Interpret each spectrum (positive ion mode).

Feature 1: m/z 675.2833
mz=116.071 int=3
mz=148.061 int=1
mz=157.097 int=6 C7H13N2O2+
mz=167.082 int=1
mz=185.092 int=25 C8H13N2O3+
mz=217.082 int=2
mz=227.066 int=3
mz=235.093 int=15
mz=245.077 int=13
mz=296.124 int=2
mz=298.140 int=2
mz=314.135 int=7 C13H20N3O6+
mz=326.135 int=1
mz=332.145 int=100 C13H22N3O7+
mz=333.149 int=7
mz=340.151 int=2
mz=344.146 int=2
mz=431.214 int=5
Likely formula C27H42N6O14 ([M+H]+, ion C27H43N6O14+). Likely class: Polypeptides. RT 68 s.

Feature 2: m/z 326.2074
mz=110.071 int=3
mz=116.071 int=2
mz=126.055 int=7 C6H8NO2+
mz=129.102 int=4
mz=167.118 int=2
mz=183.149 int=4
mz=195.113 int=6 C10H15N2O2+
mz=209.092 int=1
mz=211.144 int=2
mz=213.124 int=2
mz=229.155 int=100 C11H21N2O3+
mz=230.158 int=6
mz=233.013 int=5
mz=253.145 int=1
mz=261.008 int=21
mz=281.140 int=1
mz=309.011 int=16
mz=326.208 int=63 C16H28N3O4+ (precursor)
Likely formula C16H27N3O4 ([M+H]+, ion C16H28N3O4+). RT 95 s.
Chance of each structure for C16H27N3O4 [M+H]+: Pro-Ile-Pro, CCC(C)C(NC(=O)C1CCCN1)C(=O)N1CCCC1C(=O)O 20% | Pro-Pro-Ile, CCC(C)C(NC(=O)C1CCCN1C(=O)C1CCCN1)C(=O)O 11% | Pro-Leu-Pro, CC(C)CC(NC(=O)C1CCCN1)C(=O)N1CCCC1C(=O)O 8% | Pro-Pro-Leu, CC(C)CC(NC(=O)C1CCCN1C(=O)C1CCCN1)C(=O)O 5% | not listed 56%

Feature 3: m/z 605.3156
mz=129.102 int=100
mz=130.050 int=5 C5H8NO3+
mz=130.106 int=3
mz=136.076 int=9 C8H10NO+
mz=147.113 int=4 C6H15N2O2+
mz=173.092 int=3
mz=195.076 int=5 C9H11N2O3+
mz=199.071 int=3
mz=209.092 int=2
mz=213.087 int=7
mz=217.082 int=7 C8H13N2O5+
mz=226.119 int=22 C10H16N3O3+
mz=229.155 int=2
mz=230.114 int=3
mz=231.098 int=3
mz=243.170 int=3
mz=244.129 int=23 C10H18N3O4+
mz=245.077 int=3
mz=260.197 int=27 C12H26N3O3+
mz=282.108 int=3
mz=309.155 int=2
mz=310.104 int=8 C13H16N3O6+
mz=327.167 int=11
mz=328.114 int=9
mz=345.177 int=7
mz=346.126 int=2
mz=375.223 int=8 C16H31N4O6+
mz=420.189 int=4
mz=438.198 int=5 C18H32NO11+
mz=456.209 int=3
mz=474.219 int=3
mz=476.274 int=4
mz=492.230 int=6 C19H34N5O10+
mz=569.292 int=5 C25H41N6O9+
mz=587.305 int=11 C25H43N6O10+
mz=605.315 int=52 C25H45N6O11+ (precursor)
Likely formula C25H44N6O11 ([M+H]+, ion C25H45N6O11+). RT 101 s.

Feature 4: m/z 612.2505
mz=102.055 int=5 C4H8NO2+
mz=110.071 int=6 C5H8N3+
mz=120.081 int=11 C8H10N+
mz=129.102 int=18
mz=130.050 int=6 C5H8NO3+
mz=136.076 int=4
mz=140.071 int=9 C7H10NO2+
mz=144.065 int=5 C6H10NO3+
mz=166.086 int=32 C9H12NO2+
mz=168.065 int=5 C8H10NO3+
mz=171.076 int=6 C7H11N2O3+
mz=185.092 int=9 C8H13N2O3+
mz=189.087 int=36 C7H13N2O4+
mz=199.071 int=4 C8H11N2O4+
mz=203.103 int=76 C8H15N2O4+
mz=204.106 int=4
mz=213.087 int=6 C9H13N2O4+
mz=217.082 int=100 C8H13N2O5+
mz=217.118 int=5 C9H17N2O4+
mz=218.085 int=4
mz=231.098 int=85 C9H15N2O5+
mz=238.155 int=4 C12H20N3O2+
mz=245.077 int=8 C9H13N2O6+
mz=267.134 int=25 C13H19N2O4+
mz=310.104 int=5 C13H16N3O6+
mz=314.171 int=7 C14H24N3O5+
mz=318.144 int=7 C16H20N3O4+
mz=328.114 int=21
mz=346.124 int=58 C13H20N3O8+
mz=347.126 int=5
mz=364.151 int=38 C17H22N3O6+
mz=429.159 int=11
mz=447.172 int=22 C17H27N4O10+
mz=448.175 int=6
mz=475.183 int=6
mz=594.239 int=7 C26H36N5O11+
Likely formula C26H37N5O12 ([M+H]+, ion C26H38N5O12+). Likely class: Carboxylic acids and derivatives. RT 115 s.
Chance of each structure for C26H37N5O12 [M+H]+: CC(O)C(N)C(=O)NC(CCC(=O)O)C(=O)NC(CC(=O)O)C(=O)NC(C(=O)NC(Cc1ccccc1)C(=O)O)C(C)O (in silico) 12% | not listed 88%

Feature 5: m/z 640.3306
mz=102.055 int=5 C4H8NO2+
mz=110.071 int=8 C5H8N3+
mz=116.071 int=4 C5H10NO2+
mz=129.102 int=30
mz=155.082 int=12 C7H11N2O2+
mz=169.134 int=31 C9H17N2O+
mz=173.092 int=28 C7H13N2O3+
mz=185.092 int=6 C8H13N2O3+
mz=187.108 int=14 C8H15N2O3+
mz=197.128 int=33 C10H17N2O2+
mz=215.103 int=8
mz=217.082 int=6 C8H13N2O5+
mz=226.155 int=4 C11H20N3O2+
mz=229.155 int=7 C11H21N2O3+
mz=230.114 int=75
mz=231.117 int=4
mz=245.077 int=7
mz=245.113 int=4
mz=254.150 int=31 C12H20N3O3+
mz=297.192 int=4
mz=312.155 int=25
mz=313.187 int=5
mz=323.171 int=4
mz=339.166 int=13
mz=359.119 int=9 C13H19N4O8+
mz=366.166 int=7 C17H24N3O6+
mz=369.176 int=11
mz=383.229 int=4
mz=408.223 int=5
mz=411.225 int=4
mz=412.220 int=5
mz=426.235 int=100
mz=427.238 int=13
mz=440.250 int=11
mz=468.246 int=8 C21H34N5O7+
mz=525.266 int=5 C23H37N6O8+
Likely formula C28H45N7O10 ([M+H]+, ion C28H46N7O10+). Likely class: Polypeptides. RT 116 s.

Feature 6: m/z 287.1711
mz=100.076 int=5 C5H10NO+
mz=110.071 int=1 C5H8N3+
mz=112.087 int=4 C5H10N3+
mz=116.071 int=2 C5H10NO2+
mz=120.081 int=1
mz=128.082 int=6 C5H10N3O+
mz=129.102 int=2
mz=132.102 int=1
mz=151.075 int=1
mz=156.077 int=10 C6H10N3O2+
mz=156.139 int=1
mz=158.092 int=1 C6H12N3O2+
mz=170.154 int=1
mz=174.087 int=32 C6H12N3O3+
mz=175.091 int=1
mz=175.119 int=1 C6H15N4O2+
mz=181.134 int=5 C10H17N2O+
mz=182.118 int=1
mz=184.133 int=1 C10H18NO2+
mz=197.128 int=1
mz=199.134 int=1
mz=224.139 int=2 C11H18N3O2+
mz=227.139 int=29 C11H19N2O3+
mz=228.123 int=6 C11H18NO4+
mz=228.142 int=1
mz=241.082 int=3
mz=241.134 int=1
mz=242.150 int=1
mz=244.097 int=1
mz=245.139 int=1
mz=252.134 int=2 C12H18N3O3+
mz=269.128 int=19
mz=269.160 int=5 C12H21N4O3+
mz=270.131 int=1
mz=270.145 int=1 C12H20N3O4+
mz=287.171 int=100 C12H23N4O4+ (precursor)
Likely formula C12H22N4O4 ([M+H]+, ion C12H23N4O4+). Likely class: Carboxylic acids and derivatives. RT 128 s.

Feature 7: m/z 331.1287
mz=110.071 int=5
mz=116.071 int=9 C5H10NO2+
mz=120.044 int=9 C7H6NO+
mz=120.081 int=15 C8H10N+
mz=122.060 int=13 C7H8NO+
mz=128.070 int=3 C6H10NO2+
mz=129.102 int=13
mz=130.065 int=3 C9H8N+
mz=130.086 int=3 C6H12NO2+
mz=131.049 int=3
mz=132.102 int=6
mz=136.076 int=3 C8H10NO+
mz=140.070 int=3
mz=147.113 int=2
mz=159.091 int=2
mz=166.050 int=15 C8H8NO3+
mz=166.086 int=4 C9H12NO2+
mz=168.065 int=3 C8H10NO3+
mz=170.060 int=3 C11H8NO+
mz=184.061 int=3 C8H10NO4+
mz=197.128 int=2
mz=198.091 int=7 C13H12NO+
mz=212.107 int=4 C14H14NO+
mz=239.118 int=6 C15H15N2O+
mz=241.134 int=3 C15H17N2O+
mz=244.097 int=16 C14H14NO3+
mz=257.128 int=22 C15H17N2O2+
mz=258.132 int=2
mz=285.123 int=65 C16H17N2O3+
mz=286.127 int=5
mz=287.139 int=10 C16H19N2O3+
mz=303.134 int=9 C16H19N2O4+
mz=313.098 int=11
mz=313.118 int=7 C17H17N2O4+
mz=314.102 int=2
mz=331.129 int=100 C17H19N2O5+ (precursor)
Likely formula C17H18N2O5 ([M+H]+, ion C17H19N2O5+). RT 128 s.

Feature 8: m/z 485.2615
mz=102.055 int=3
mz=110.071 int=6 C5H8N3+
mz=116.071 int=5 C5H10NO2+
mz=120.081 int=3
mz=129.066 int=5 C5H9N2O2+
mz=129.102 int=11
mz=130.086 int=2
mz=132.102 int=30 C6H14NO2+
mz=136.076 int=9 C8H10NO+
mz=156.077 int=4 C6H10N3O2+
mz=157.134 int=5 C8H17N2O+
mz=159.091 int=3
mz=183.149 int=10 C10H19N2O+
mz=197.128 int=58 C10H17N2O2+
mz=198.132 int=3
mz=203.103 int=2
mz=211.144 int=4 C11H19N2O2+
mz=213.123 int=2
mz=215.139 int=2
mz=225.123 int=10 C11H17N2O3+
mz=229.155 int=17 C11H21N2O3+
mz=233.129 int=5 C13H17N2O2+
mz=240.098 int=2
mz=243.134 int=100 C11H19N2O4+
mz=244.139 int=6
mz=253.130 int=2
mz=261.123 int=6 C14H17N2O3+
mz=262.127 int=2
mz=284.161 int=2
mz=285.119 int=4 C11H17N4O5+
mz=310.140 int=3
mz=341.218 int=3
mz=427.731 int=3
mz=447.199 int=2
mz=479.189 int=2
mz=485.259 int=3 C22H37N4O8+ (precursor)
Composition C22H37N4O8+; not identified further. RT 130 s.

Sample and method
Sample origin: Streptomyces sp.
Acquired on: Q Exactive
Medium: ISP-2 agar
Extract: methanol
Time: 14 days
Method: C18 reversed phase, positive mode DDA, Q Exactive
Material: culture extract
Data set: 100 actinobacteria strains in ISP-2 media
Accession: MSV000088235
